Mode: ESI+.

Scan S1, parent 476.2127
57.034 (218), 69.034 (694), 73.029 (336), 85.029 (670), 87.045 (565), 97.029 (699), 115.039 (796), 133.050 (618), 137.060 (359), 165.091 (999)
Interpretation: C21H34NO11+; most likely C21H30O11 as [M+NH4]+. No structure assigned. Class: Organooxygen compounds. Estimated probability 0.97. Energy setting: 27.5.
Assigned peaks: 57.034: C3H5O+; 69.034: C4H5O+; 73.029: C3H5O2+; 85.029: C4H5O2+; 87.045: C4H7O2+; 97.029: C5H5O2+; 115.039: C5H7O3+; 133.050: C5H9O4+; 137.060: C8H9O2+; 165.091: C10H13O2+
Chance of each structure for C21H30O11 [M+NH4]+: 2-Methoxy-4-allylphenyl 6-O-apio-furanosyl-glucopyranoside, C=CCc1ccc(OC2OC(COC3OCC(O)(CO)C3O)C(O)C(O)C2O)c(OC)c1: 50%; Gein, C=CCc1ccc(OC2OC(COC3OCC(O)C(O)C3O)C(O)C(O)C2O)c(OC)c1: 4%; something else: 46%

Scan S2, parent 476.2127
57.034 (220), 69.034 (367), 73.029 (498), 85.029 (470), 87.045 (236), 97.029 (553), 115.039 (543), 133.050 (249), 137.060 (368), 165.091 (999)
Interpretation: C21H34NO11+; most likely C21H30O11 as [M+NH4]+. No structure assigned. Class: Organooxygen compounds. Estimated probability 0.97. Energy setting: 27.5.
Assigned peaks: 57.034: C3H5O+; 69.034: C4H5O+; 73.029: C3H5O2+; 85.029: C4H5O2+; 87.045: C4H7O2+; 97.029: C5H5O2+; 115.039: C5H7O3+; 133.050: C5H9O4+; 137.060: C8H9O2+; 165.091: C10H13O2+
Chance of each structure for C21H30O11 [M+NH4]+: Gein, C=CCc1ccc(OC2OC(COC3OCC(O)C(O)C3O)C(O)C(O)C2O)c(OC)c1: 44%; something else: 56%

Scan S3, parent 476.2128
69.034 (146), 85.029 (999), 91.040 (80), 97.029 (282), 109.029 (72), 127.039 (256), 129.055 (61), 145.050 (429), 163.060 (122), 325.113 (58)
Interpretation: 2-(hydroxymethyl)-6-[[3,4,5-trihydroxy-6-(4-prop-2-enylphenoxy)oxan-2-yl]methoxy]oxane-3,4,5-triol, C21H30O11, [M+NH4]+, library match (level 2). SMILES C=CCc1ccc(OC2OC(COC3OC(CO)C(O)C(O)C3O)C(O)C(O)C2O)cc1 No standard was run, so an isomer is possible. Energy setting: 27.5.
Assigned peaks: 69.034: C4H5O+; 85.029: C4H5O2+; 91.040: C3H7O3+; 97.029: C5H5O2+; 109.029: C6H5O2+; 127.039: C6H7O3+; 145.050: C6H9O4+; 163.060: C6H11O5+; 325.113: C12H21O10+

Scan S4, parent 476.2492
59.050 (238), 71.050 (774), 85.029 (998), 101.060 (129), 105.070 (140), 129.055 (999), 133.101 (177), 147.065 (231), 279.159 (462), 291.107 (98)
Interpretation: C22H38NO10+; most likely C22H34O10 as [M+NH4]+. No structure assigned. Estimated probability 0.95. Energy setting: 27.5.
Assigned peaks: 59.050: C3H7O+; 71.050: C4H7O+; 85.029: C4H5O2+; 101.060: C5H9O2+; 105.070: C8H9+; 129.055: C6H9O3+; 133.101: C10H13+; 147.065: C6H11O4+; 279.159: C16H23O4+; 291.107: C12H19O8+

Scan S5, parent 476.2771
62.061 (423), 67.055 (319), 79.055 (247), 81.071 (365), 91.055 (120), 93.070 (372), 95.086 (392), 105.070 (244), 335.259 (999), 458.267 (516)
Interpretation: LPE 18:3, C23H42NO7P, [M+H]+; lysophosphatidylethanolamine by its class-specific fragments. Energy setting: 27.5.
Assigned peaks: 62.061: C2H8NO+; 67.055: C5H7+; 79.055: C6H7+; 81.071: C6H9+; 91.055: C7H7+; 93.070: C7H9+; 95.086: C7H11+; 105.070: C8H9+; 335.259: C21H35O3+; 458.267: C23H41NO6P+

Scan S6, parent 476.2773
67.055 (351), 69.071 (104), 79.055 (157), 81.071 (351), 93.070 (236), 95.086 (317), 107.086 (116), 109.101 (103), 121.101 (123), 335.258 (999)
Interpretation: Fragments are those of a lysophosphatidylethanolamine. Mass fits LPE 18:3, C23H42NO7P, as [M+H]+. Energy setting: 27.5.
Assigned peaks: 67.055: C5H7+; 69.071: C5H9+; 79.055: C6H7+; 81.071: C6H9+; 93.070: C7H9+; 95.086: C7H11+; 107.086: C8H11+; 109.101: C8H13+; 121.101: C9H13+; 335.258: C21H35O3+

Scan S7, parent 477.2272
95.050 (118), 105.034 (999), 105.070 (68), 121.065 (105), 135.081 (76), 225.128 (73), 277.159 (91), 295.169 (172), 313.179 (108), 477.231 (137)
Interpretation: Composition C29H33O6+; not identified further. Estimated probability 0.90. Energy setting: 27.5.
Assigned peaks: 95.050: C6H7O+; 105.034: C7H5O+; 105.070: C8H9+; 121.065: C8H9O+; 135.081: C9H11O+; 225.128: C16H17O+; 277.159: C20H21O+; 295.169: C20H23O2+; 477.231: precursor

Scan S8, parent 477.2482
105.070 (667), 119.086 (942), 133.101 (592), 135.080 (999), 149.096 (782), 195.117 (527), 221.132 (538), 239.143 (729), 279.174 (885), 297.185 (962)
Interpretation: Composition C26H37O8+; not identified further. Estimated probability 1.00. Energy setting: 27.5.
Assigned peaks: 105.070: C8H9+; 119.086: C9H11+; 133.101: C10H13+; 135.080: C9H11O+; 149.096: C10H13O+; 195.117: C15H15+; 221.132: C17H17+; 239.143: C17H19O+; 279.174: C20H23O+; 297.185: C20H25O2+

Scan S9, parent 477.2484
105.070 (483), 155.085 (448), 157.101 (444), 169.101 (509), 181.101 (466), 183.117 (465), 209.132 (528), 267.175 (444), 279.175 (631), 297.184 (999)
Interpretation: Composition C26H37O8+; not identified further. Estimated probability 1.00. Energy setting: 27.5.
Assigned peaks: 105.070: C8H9+; 155.085: C12H11+; 157.101: C12H13+; 169.101: C13H13+; 181.101: C14H13+; 183.117: C14H15+; 209.132: C16H17+; 267.175: C19H23O+; 279.175: C20H23O+; 297.184: C20H25O2+

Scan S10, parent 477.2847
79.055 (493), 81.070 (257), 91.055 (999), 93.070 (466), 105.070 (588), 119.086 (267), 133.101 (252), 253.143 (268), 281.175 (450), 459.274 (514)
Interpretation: Composition C27H41O7+; not identified further. Estimated probability 0.99. Energy setting: 27.5.
Assigned peaks: 79.055: C6H7+; 81.070: C6H9+; 91.055: C7H7+; 93.070: C7H9+; 105.070: C8H9+; 119.086: C9H11+; 133.101: C10H13+; 253.143: C14H21O4+; 281.175: C16H25O4+; 459.274: C27H39O6+

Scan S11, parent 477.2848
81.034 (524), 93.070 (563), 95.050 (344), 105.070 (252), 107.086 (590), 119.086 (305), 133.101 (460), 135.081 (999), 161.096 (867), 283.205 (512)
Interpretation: Composition C27H41O7+; not identified further. Estimated probability 0.99. Energy setting: 27.5.
Assigned peaks: 81.034: C5H5O+; 93.070: C7H9+; 95.050: C6H7O+; 105.070: C8H9+; 107.086: C8H11+; 119.086: C9H11+; 133.101: C10H13+; 135.081: C9H11O+; 161.096: C11H13O+; 283.205: C20H27O+

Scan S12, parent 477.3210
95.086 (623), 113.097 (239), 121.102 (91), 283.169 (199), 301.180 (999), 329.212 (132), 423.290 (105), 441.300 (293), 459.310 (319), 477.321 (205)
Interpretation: Neutral formula C28H46O7 ([M+H-H2O]+); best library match Makisteron-A, SMILES C12(C)CC(O)C(O)CC1C(=O)C=C1C2CCC2(C)C(C(C)(O)C(O)CC(C)C(C)(C)O)CCC12O. Compound class: Lipids and lipid-like molecules / Steroids and steroid derivatives. Energy setting: 27.5.
Assigned peaks: 95.086: C7H11+; 113.097: C7H13O+; 121.102: C9H13+; 301.180: C19H25O3+; 329.212: C21H29O3+; 423.290: C28H39O3+; 441.300: C28H41O4+; 459.310: C28H43O5+; 477.321: precursor

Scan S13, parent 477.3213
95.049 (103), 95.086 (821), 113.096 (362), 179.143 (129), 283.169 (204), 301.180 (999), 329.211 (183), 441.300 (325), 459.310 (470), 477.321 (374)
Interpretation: Composition C28H45O6+; not identified further. Class: Steroids and steroid derivatives. Estimated probability 1.00. Energy setting: 27.5.
Assigned peaks: 95.049: C6H7O+; 95.086: C7H11+; 113.096: C7H13O+; 179.143: C12H19O+; 301.180: C19H25O3+; 329.211: C21H29O3+; 441.300: C28H41O4+; 459.310: C28H43O5+; 477.321: precursor

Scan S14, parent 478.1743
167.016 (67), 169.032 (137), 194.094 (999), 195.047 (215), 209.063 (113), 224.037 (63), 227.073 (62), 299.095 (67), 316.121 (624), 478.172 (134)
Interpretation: Level 4: C20H32NO10S+. Energy setting: 27.5.
Assigned peaks: 167.016: C8H7O2S+; 169.032: C8H9O2S+; 194.094: C11H14O3+•; 195.047: C10H11O2S+; 209.063: C11H13O2S+; 224.037: C10H10NO3S+; 299.095: C14H19O5S+; 316.121: C14H22NO5S+; 478.172: precursor

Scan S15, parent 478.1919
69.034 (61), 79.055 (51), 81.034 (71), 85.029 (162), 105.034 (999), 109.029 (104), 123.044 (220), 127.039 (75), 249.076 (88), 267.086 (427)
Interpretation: C20H32NO12+; most likely C20H28O12 as [M+NH4]+. No structure assigned. Estimated probability 0.99. Energy setting: 27.5.
Assigned peaks: 69.034: C4H5O+; 79.055: C6H7+; 81.034: C5H5O+; 85.029: C4H5O2+; 105.034: C7H5O+; 109.029: C6H5O2+; 123.044: C7H7O2+; 127.039: C6H7O3+; 249.076: C13H13O5+; 267.086: C13H15O6+

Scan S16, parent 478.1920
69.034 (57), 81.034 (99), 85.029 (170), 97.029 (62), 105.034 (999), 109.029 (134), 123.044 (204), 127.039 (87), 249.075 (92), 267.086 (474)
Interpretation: C20H32NO12+; most likely C20H28O12 as [M+NH4]+. No structure assigned. Class: Benzene and substituted derivatives. Estimated probability 0.99. Energy setting: 27.5.
Assigned peaks: 69.034: C4H5O+; 81.034: C5H5O+; 85.029: C4H5O2+; 97.029: C5H5O2+; 105.034: C7H5O+; 109.029: C6H5O2+; 123.044: C7H7O2+; 127.039: C6H7O3+; 249.075: C13H13O5+; 267.086: C13H15O6+

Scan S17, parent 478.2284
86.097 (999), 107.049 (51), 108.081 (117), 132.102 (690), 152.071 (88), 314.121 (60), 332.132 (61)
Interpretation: Ion formula probably C21H36NO11+. Estimated probability 0.78. Energy setting: 27.5.
Assigned peaks: 86.097: C5H12N+; 107.049: C7H7O+; 108.081: C7H10N+; 132.102: C6H14NO2+; 152.071: C8H10NO2+

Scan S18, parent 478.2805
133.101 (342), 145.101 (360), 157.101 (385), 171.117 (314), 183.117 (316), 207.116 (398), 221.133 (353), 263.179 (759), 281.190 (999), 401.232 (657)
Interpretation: C26H40NO7+; most likely C26H36O7 as [M+NH4]+. No structure assigned. Estimated probability 0.99. Energy setting: 27.5.
Assigned peaks: 133.101: C10H13+; 145.101: C11H13+; 157.101: C12H13+; 171.117: C13H15+; 183.117: C14H15+; 207.116: C16H15+; 221.133: C17H17+; 281.190: C20H25O+; 401.232: C24H33O5+

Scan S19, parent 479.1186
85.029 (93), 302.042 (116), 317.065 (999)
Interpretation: [M+H]+, C22H22O12, COc1cc(-c2oc3cc(O)cc(O)c3c(=O)c2OC2OC(CO)C(O)C(O)C2O)ccc1O, Isorhamnetin-3-O-glucoside [level 2] A positional isomer or stereoisomer could give the same spectrum. Belongs to Flavonoids. Energy setting: 27.5.
Assigned peaks: 85.029: C4H5O2+; 302.042: C15H10O7+•; 317.065: C16H13O7+

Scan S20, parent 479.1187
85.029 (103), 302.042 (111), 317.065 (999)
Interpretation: [M+H]+ of Isorhamnetin-3-O-glucoside (C22H22O12); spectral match. COc1cc(-c2oc3cc(O)cc(O)c3c(=O)c2OC2OC(CO)C(O)C(O)C2O)ccc1O Alternative with the same formula: Rhamnetin 3-galactoside (COc1cc(O)c2c(=O)c(OC3OC(CO)C(O)C(O)C3O)c(-c3ccc(O)c(O)c3)oc2c1). (Phenylpropanoids and polyketides > Flavonoids). Energy setting: 27.5.
Assigned peaks: 85.029: C4H5O2+; 302.042: C15H10O7+•; 317.065: C16H13O7+

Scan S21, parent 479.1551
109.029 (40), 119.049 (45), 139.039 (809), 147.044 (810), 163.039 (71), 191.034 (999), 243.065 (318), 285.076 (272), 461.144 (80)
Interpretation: Composition C23H27O11+; not identified further. Estimated probability 0.98. Energy setting: 27.5.
Assigned peaks: 109.029: C6H5O2+; 119.049: C8H7O+; 139.039: C7H7O3+; 147.044: C9H7O2+; 163.039: C9H7O3+; 191.034: C10H7O4+; 243.065: C14H11O4+; 285.076: C16H13O5+; 461.144: C23H25O10+

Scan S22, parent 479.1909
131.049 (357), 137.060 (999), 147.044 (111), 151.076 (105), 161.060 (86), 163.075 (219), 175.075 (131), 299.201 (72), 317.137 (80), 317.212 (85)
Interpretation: Composition C24H31O10+; not identified further. Estimated probability 0.97. Energy setting: 27.5.
Assigned peaks: 131.049: C9H7O+; 137.060: C8H9O2+; 147.044: C9H7O2+; 151.076: C9H11O2+; 161.060: C10H9O2+; 163.075: C10H11O2+; 175.075: C11H11O2+; 299.201: C20H27O2+; 317.212: C20H29O3+

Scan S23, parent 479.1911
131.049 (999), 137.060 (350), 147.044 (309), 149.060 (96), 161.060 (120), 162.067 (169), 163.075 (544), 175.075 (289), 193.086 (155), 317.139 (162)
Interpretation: Composition C24H31O10+; not identified further. Estimated probability 0.97. Energy setting: 27.5.
Assigned peaks: 131.049: C9H7O+; 137.060: C8H9O2+; 147.044: C9H7O2+; 149.060: C9H9O2+; 161.060: C10H9O2+; 162.067: C10H10O2+•; 163.075: C10H11O2+; 175.075: C11H11O2+; 193.086: C11H13O3+; 317.139: C18H21O5+

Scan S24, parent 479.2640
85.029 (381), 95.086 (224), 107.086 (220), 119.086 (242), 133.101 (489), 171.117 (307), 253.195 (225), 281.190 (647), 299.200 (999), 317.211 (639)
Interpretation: Composition C26H39O8+; not identified further. Estimated probability 0.99. Energy setting: 27.5.
Assigned peaks: 85.029: C4H5O2+; 95.086: C7H11+; 107.086: C8H11+; 119.086: C9H11+; 133.101: C10H13+; 171.117: C13H15+; 253.195: C19H25+; 281.190: C20H25O+; 299.200: C20H27O2+; 317.211: C20H29O3+

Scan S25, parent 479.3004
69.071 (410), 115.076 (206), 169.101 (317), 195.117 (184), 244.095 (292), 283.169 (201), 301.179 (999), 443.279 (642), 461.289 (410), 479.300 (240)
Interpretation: Composition C27H43O7+; not identified further. Class: Steroids and steroid derivatives. Estimated probability 1.00. Energy setting: 27.5.
Assigned peaks: 69.071: C5H9+; 115.076: C6H11O2+; 169.101: C13H13+; 195.117: C15H15+; 244.095: C11H16O6+•; 301.179: C19H25O3+; 443.279: C27H39O5+; 461.289: C27H41O6+; 479.300: precursor

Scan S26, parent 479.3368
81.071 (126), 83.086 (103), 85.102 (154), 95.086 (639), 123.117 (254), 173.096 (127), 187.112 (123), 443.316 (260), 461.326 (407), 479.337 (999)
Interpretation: C28H46O6, [M+H]+, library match (level 2). SMILES CC(C)C(C)CC(O)C(C)(O)C1CCC2(O)C3=C(CCC12C)C1(C)CC(O)C(O)CC1C(=O)C3 Alternative with the same formula: CC(C)C(C)CC(O)C(C)(O)C1CCC2(O)C3=CC(=O)C4CC(O)C(O)CC4(C)C3CCC12C. Energy setting: 27.5.
Assigned peaks: 81.071: C6H9+; 83.086: C6H11+; 85.102: C6H13+; 95.086: C7H11+; 123.117: C9H15+; 173.096: C12H13O+; 187.112: C13H15O+; 443.316: C28H43O4+; 461.326: C28H45O5+; 479.337: precursor

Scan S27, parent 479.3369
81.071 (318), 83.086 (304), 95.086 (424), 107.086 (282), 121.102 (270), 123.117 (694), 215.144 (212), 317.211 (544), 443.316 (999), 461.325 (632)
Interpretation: Composition C28H47O6+; not identified further. Estimated probability 0.98. Energy setting: 27.5.
Assigned peaks: 81.071: C6H9+; 83.086: C6H11+; 95.086: C7H11+; 107.086: C8H11+; 121.102: C9H13+; 123.117: C9H15+; 215.144: C15H19O+; 317.211: C20H29O3+; 443.316: C28H43O4+
Chance of each structure for C28H46O6 [M+H]+: CC(C)C(C)CC(O)C(C)(O)C1CCC2(O)C3=C(CCC12C)C1(C)CC(O)C(O)CC1C(=O)C3: 6%; CC(CO)CCCC(C)(O)C1CCCC2(O)C3=CC(=O)C4CC(O)C(O)CC4(C)C3CCC12C: 4%; CC(C)(C)CCC(O)C(C)(O)C1CCC2(O)C3=CC(=O)C4CC(O)C(O)CC4(C)C3CCC12C: 3%; something else: 87%

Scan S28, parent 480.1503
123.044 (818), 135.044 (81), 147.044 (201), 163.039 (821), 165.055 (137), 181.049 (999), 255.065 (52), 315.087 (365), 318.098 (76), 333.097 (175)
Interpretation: Composition C22H26NO11+; not identified further. Estimated probability 0.97. Energy setting: 27.5.
Assigned peaks: 123.044: C7H7O2+; 135.044: C8H7O2+; 147.044: C9H7O2+; 163.039: C9H7O3+; 165.055: C9H9O3+; 181.049: C9H9O4+; 255.065: C15H11O4+; 315.087: C17H15O6+; 318.098: C16H16NO6+; 333.097: C17H17O7+

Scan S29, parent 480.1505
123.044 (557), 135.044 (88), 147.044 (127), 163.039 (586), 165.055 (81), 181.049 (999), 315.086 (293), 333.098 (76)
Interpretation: Composition C22H26NO11+; not identified further. Estimated probability 0.97. Energy setting: 27.5.
Assigned peaks: 123.044: C7H7O2+; 135.044: C8H7O2+; 147.044: C9H7O2+; 163.039: C9H7O3+; 165.055: C9H9O3+; 181.049: C9H9O4+; 315.086: C17H15O6+; 333.098: C17H17O7+

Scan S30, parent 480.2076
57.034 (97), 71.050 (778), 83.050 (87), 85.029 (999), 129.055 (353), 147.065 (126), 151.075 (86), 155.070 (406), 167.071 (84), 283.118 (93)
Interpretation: C20H34NO12+; most likely C20H30O12 as [M+NH4]+. No structure assigned. Class: Organooxygen compounds. Estimated probability 0.97. Energy setting: 27.5.
Assigned peaks: 57.034: C3H5O+; 71.050: C4H7O+; 83.050: C5H7O+; 85.029: C4H5O2+; 129.055: C6H9O3+; 147.065: C6H11O4+; 151.075: C9H11O2+; 155.070: C8H11O3+; 167.071: C9H11O3+; 283.118: C14H19O6+
Chance of each structure for C20H30O12 [M+NH4]+: COc1ccc(OC2OC(COC3OC(C)C(O)C(O)C3O)C(O)C(O)C2O)cc1OC: 11%; COc1ccc(OC2OC(CO)C(O)C(O)C2OC2OC(C)C(O)C(O)C2O)cc1OC (in silico): 7%; COc1ccc(OC2OC(COC3OC(C)C(O)C(O)C3O)C(O)C(O)C2O)c(OC)c1 (in silico): 3%; something else: 79%

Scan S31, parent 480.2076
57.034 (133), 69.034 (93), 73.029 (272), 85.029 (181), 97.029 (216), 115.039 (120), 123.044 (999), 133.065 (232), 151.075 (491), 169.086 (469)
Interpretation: C20H34NO12+; most likely C20H30O12 as [M+NH4]+. No structure assigned. Estimated probability 0.99. Energy setting: 27.5.
Assigned peaks: 57.034: C3H5O+; 69.034: C4H5O+; 73.029: C3H5O2+; 85.029: C4H5O2+; 97.029: C5H5O2+; 115.039: C5H7O3+; 123.044: C7H7O2+; 133.065: C9H9O+; 151.075: C9H11O2+; 169.086: C9H13O3+

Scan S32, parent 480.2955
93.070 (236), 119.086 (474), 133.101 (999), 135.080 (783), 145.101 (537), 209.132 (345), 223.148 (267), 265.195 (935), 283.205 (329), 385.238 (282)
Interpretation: C26H42NO7+; most likely C26H38O7 as [M+NH4]+. No structure assigned. Estimated probability 0.99. Energy setting: 27.5.
Assigned peaks: 93.070: C7H9+; 119.086: C9H11+; 133.101: C10H13+; 135.080: C9H11O+; 145.101: C11H13+; 209.132: C16H17+; 223.148: C17H19+; 283.205: C20H27O+; 385.238: C24H33O4+

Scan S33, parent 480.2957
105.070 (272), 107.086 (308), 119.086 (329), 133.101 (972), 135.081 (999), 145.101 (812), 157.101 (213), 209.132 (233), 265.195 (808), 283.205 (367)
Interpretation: C26H42NO7+; most likely C26H38O7 as [M+NH4]+. No structure assigned. Class: Prenol lipids. Estimated probability 0.99. Energy setting: 27.5.
Assigned peaks: 105.070: C8H9+; 107.086: C8H11+; 119.086: C9H11+; 133.101: C10H13+; 135.081: C9H11O+; 145.101: C11H13+; 157.101: C12H13+; 209.132: C16H17+

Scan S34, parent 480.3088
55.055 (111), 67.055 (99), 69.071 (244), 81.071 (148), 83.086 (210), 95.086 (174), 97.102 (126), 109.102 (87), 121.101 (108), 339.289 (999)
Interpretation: LPE 18:1, C23H46NO7P, [M+H]+; lysophosphatidylethanolamine by its class-specific fragments. Energy setting: 27.5.
Assigned peaks: 55.055: C4H7+; 67.055: C5H7+; 69.071: C5H9+; 81.071: C6H9+; 83.086: C6H11+; 95.086: C7H11+; 97.102: C7H13+; 109.102: C8H13+; 121.101: C9H13+; 339.289: C21H39O3+

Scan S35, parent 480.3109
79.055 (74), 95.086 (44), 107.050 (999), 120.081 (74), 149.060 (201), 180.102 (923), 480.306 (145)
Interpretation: Formula only (level 4): ion C30H42NO4+; adduct uncertain. Energy setting: 27.5.
Assigned peaks: 79.055: C6H7+; 95.086: C7H11+; 107.050: C7H7O+; 120.081: C8H10N+; 149.060: C9H9O2+; 180.102: C10H14NO2+; 480.306: precursor

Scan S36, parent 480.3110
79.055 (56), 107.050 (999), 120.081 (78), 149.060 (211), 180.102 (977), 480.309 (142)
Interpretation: The ion is best explained as C30H42NO4+. Energy setting: 27.5.
Assigned peaks: 79.055: C6H7+; 107.050: C7H7O+; 120.081: C8H10N+; 149.060: C9H9O2+; 180.102: C10H14NO2+; 480.309: precursor

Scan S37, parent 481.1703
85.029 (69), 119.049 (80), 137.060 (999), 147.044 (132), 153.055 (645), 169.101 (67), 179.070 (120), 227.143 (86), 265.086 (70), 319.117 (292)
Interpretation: C23H29O11+; most likely C23H28O11 as [M+H]+. No structure assigned. Class: Flavonoids. Estimated probability 0.94. Energy setting: 27.5.
Assigned peaks: 85.029: C4H5O2+; 119.049: C8H7O+; 137.060: C8H9O2+; 147.044: C9H7O2+; 153.055: C8H9O3+; 169.101: C13H13+; 179.070: C10H11O3+; 227.143: C16H19O+; 319.117: C17H19O6+

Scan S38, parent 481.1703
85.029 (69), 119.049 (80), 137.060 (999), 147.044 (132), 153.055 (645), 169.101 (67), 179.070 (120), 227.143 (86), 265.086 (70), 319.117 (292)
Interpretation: C23H29O11+; most likely C23H28O11 as [M+H]+. No structure assigned. Class: Flavonoids. Estimated probability 0.94. Energy setting: 27.5.
Assigned peaks: 85.029: C4H5O2+; 119.049: C8H7O+; 137.060: C8H9O2+; 147.044: C9H7O2+; 153.055: C8H9O3+; 169.101: C13H13+; 179.070: C10H11O3+; 227.143: C16H19O+; 319.117: C17H19O6+

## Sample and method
Species named by the depositors: Taxus wallichiana var. chinensis
Acquired on: Q Exactive
Title: Reference metabolome of Taxus wallichiana var. chinensis, several tissues, redundant spectra removed
